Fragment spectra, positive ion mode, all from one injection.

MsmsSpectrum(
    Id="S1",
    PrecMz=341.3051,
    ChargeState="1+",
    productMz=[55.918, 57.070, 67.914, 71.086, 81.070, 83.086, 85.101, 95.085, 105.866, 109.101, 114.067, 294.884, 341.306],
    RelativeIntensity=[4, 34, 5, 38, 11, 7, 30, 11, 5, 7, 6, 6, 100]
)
The ion is C21H41O3+. Class: Glycerolipids. Retention 432 s.
Peak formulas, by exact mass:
  57.070 C4H9+
  71.086 C5H11+
  81.070 C6H9+
  83.086 C6H11+
  85.101 C6H13+
  95.085 C7H11+
  109.101 C8H13+
  341.306 C21H41O3+ (precursor)

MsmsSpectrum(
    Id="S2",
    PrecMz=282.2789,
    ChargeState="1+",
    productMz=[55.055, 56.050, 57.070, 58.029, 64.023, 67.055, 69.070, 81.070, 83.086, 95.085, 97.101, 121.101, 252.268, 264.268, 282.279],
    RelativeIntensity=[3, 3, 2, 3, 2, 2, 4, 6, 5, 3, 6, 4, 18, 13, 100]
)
The ion is C18H36NO+. Retention 359 s.
Peak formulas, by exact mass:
  55.055 C4H7+
  56.050 C3H6N+
  57.070 C4H9+
  58.029 C2H4NO+
  67.055 C5H7+
  69.070 C5H9+
  81.070 C6H9+
  83.086 C6H11+
  95.085 C7H11+
  97.101 C7H13+
  121.101 C9H13+
  252.268 C17H34N+ (loss of CH2O)
  264.268 C18H34N+ (loss of H2O)
  282.279 C18H36NO+ (precursor)

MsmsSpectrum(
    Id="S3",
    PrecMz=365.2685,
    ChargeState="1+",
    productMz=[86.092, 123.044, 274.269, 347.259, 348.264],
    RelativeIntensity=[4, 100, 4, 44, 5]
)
The ion is C22H37O4+. Retention 396 s.
Peak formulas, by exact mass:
  123.044 C7H7O2+
  347.259 C22H35O3+ (loss of H2O)

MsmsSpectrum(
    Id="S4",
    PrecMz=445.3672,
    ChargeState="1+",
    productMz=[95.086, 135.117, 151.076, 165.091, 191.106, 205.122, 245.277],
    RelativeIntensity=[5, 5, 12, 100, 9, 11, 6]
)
The ion is C29H49O3+. Class: Prenol lipids. Retention 492 s.
Peak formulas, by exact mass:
  95.086 C7H11+
  135.117 C10H15+
  151.076 C9H11O2+
  165.091 C10H13O2+
  191.106 C12H15O2+
  205.122 C13H17O2+

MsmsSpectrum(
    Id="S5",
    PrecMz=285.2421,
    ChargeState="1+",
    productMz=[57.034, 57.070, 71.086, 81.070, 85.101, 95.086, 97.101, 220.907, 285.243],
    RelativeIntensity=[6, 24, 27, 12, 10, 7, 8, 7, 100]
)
The ion is C17H33O3+. Class: Glycerolipids. Retention 339 s.
Peak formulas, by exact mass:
  57.034 C3H5O+
  57.070 C4H9+
  71.086 C5H11+
  81.070 C6H9+
  85.101 C6H13+
  95.086 C7H11+
  97.101 C7H13+
  285.243 C17H33O3+ (precursor)

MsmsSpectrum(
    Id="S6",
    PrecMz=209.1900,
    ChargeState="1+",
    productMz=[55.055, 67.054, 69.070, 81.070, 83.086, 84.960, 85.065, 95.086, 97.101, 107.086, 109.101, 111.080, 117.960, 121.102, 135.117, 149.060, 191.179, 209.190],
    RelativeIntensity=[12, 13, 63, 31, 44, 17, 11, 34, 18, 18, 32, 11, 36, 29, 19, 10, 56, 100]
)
The ion is C14H25O+. Class: Fatty Acyls. Retention 417 s.
Peak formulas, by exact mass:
  55.055 C4H7+
  67.054 C5H7+
  69.070 C5H9+
  81.070 C6H9+
  83.086 C6H11+
  85.065 C5H9O+
  95.086 C7H11+
  97.101 C7H13+
  107.086 C8H11+
  109.101 C8H13+
  111.080 C7H11O+ (loss of C7H14)
  121.102 C9H13+ (loss of C5H12O)
  135.117 C10H15+ (loss of C4H10O)
  191.179 C14H23+ (loss of H2O)
  209.190 C14H25O+ (precursor)

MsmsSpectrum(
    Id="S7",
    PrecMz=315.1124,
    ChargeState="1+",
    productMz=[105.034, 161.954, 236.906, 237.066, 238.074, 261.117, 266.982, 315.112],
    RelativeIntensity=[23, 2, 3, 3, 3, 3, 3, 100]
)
C20H15N2O2+; most likely C20H14N2O2 as [M+H]+. No structure assigned. Class: Anthracenes. Retention 393 s.
Candidates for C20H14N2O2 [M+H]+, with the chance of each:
  1-amino-4-anilinoanthracene-9,10-dione, Nc1ccc(Nc2ccccc2)c2c1C(=O)c1ccccc1C2=O (0.48)
  other (0.52)
Peak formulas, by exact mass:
  105.034 C7H5O+
  237.066 C14H9N2O2+ (loss of C6H6)
  238.074 C14H10N2O2+•
  315.112 C20H15N2O2+ (precursor)

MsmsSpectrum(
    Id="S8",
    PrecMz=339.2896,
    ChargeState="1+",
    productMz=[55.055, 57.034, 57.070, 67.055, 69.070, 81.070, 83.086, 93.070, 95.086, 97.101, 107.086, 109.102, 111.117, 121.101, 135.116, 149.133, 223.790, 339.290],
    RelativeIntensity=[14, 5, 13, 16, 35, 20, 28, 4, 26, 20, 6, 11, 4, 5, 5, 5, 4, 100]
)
The ion is C21H39O3+. Class: Glycerolipids. Retention 398 s.
Peak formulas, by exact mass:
  55.055 C4H7+
  57.034 C3H5O+
  57.070 C4H9+
  67.055 C5H7+
  69.070 C5H9+
  81.070 C6H9+
  83.086 C6H11+
  93.070 C7H9+
  95.086 C7H11+
  97.101 C7H13+
  107.086 C8H11+
  109.102 C8H13+
  111.117 C8H15+
  121.101 C9H13+
  135.116 C10H15+
  149.133 C11H17+
  339.290 C21H39O3+ (precursor)

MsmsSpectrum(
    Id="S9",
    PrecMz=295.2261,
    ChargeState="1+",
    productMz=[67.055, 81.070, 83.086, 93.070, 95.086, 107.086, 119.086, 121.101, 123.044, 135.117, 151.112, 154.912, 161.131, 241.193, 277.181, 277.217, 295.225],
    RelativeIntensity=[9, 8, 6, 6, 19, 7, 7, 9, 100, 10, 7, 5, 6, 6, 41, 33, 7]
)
The ion is C18H31O3+. Retention 304 s.
Peak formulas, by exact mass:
  67.055 C5H7+
  81.070 C6H9+
  83.086 C6H11+
  93.070 C7H9+
  95.086 C7H11+
  107.086 C8H11+
  119.086 C9H11+
  121.101 C9H13+
  123.044 C7H7O2+
  135.117 C10H15+
  151.112 C10H15O+
  277.217 C18H29O2+ (loss of H2O)
  295.225 C18H31O3+ (precursor)

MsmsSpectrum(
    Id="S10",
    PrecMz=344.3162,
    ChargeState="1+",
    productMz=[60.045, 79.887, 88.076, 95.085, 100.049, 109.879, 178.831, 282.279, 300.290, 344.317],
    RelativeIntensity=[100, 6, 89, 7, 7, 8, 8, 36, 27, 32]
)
The ion is C20H42NO3+. Retention 381 s.
Candidates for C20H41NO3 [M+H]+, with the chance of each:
  4-(hydroxymethyl)-2-methyl-6-tetradecyl-1,3-oxazinan-5-ol, CCCCCCCCCCCCCCC1OC(C)NC(CO)C1O (0.39)
  other (0.61)
Peak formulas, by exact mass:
  60.045 C2H6NO+
  88.076 C4H10NO+
  95.085 C7H11+
  282.279 C18H36NO+ (loss of C2H6O2)
  300.290 C18H38NO2+ (loss of C2H4O)
  344.317 C20H42NO3+ (precursor)

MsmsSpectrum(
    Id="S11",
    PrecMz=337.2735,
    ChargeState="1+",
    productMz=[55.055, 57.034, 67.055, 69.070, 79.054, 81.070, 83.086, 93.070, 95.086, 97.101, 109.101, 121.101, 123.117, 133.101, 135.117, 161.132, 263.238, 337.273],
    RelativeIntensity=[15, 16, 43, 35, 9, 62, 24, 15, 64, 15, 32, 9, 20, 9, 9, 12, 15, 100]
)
The ion is C21H37O3+. Retention 439 s.
Peak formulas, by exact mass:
  55.055 C4H7+
  57.034 C3H5O+
  67.055 C5H7+
  69.070 C5H9+
  79.054 C6H7+
  81.070 C6H9+
  83.086 C6H11+
  93.070 C7H9+
  95.086 C7H11+
  97.101 C7H13+
  109.101 C8H13+
  121.101 C9H13+
  123.117 C9H15+
  133.101 C10H13+
  135.117 C10H15+
  161.132 C12H17+
  263.238 C18H31O+ (loss of C3H6O2)
  337.273 C21H37O3+ (precursor)

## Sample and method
Organism or sample type: Rattus norvegicus
Instrument: Q Exactive
Sample: setting: site NY; method: C18 reverse phase, positive mode, Q Exactive; material: cecum; extract: 50% MeOH
Dataset: CMI - SEED - Cecum Metabolomics
Keywords: rat, cecum, SEED, CMI
